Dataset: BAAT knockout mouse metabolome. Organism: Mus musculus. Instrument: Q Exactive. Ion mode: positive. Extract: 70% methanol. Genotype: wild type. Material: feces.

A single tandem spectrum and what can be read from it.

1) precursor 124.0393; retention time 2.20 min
96.044|3152 C5H6NO+ (CO lost), 112.039|1464, 124.039|10000 precursor
ID: The ion is C6H6NO2+.
Ranked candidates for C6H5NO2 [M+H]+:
  5-hydroxypyridine-2-carbaldehyde, O=Cc1ccc(O)cn1, p=0.06
  3-hydroxypyridine-2-carbaldehyde, O=Cc1ncccc1O, p=0.04
  other, p=0.90
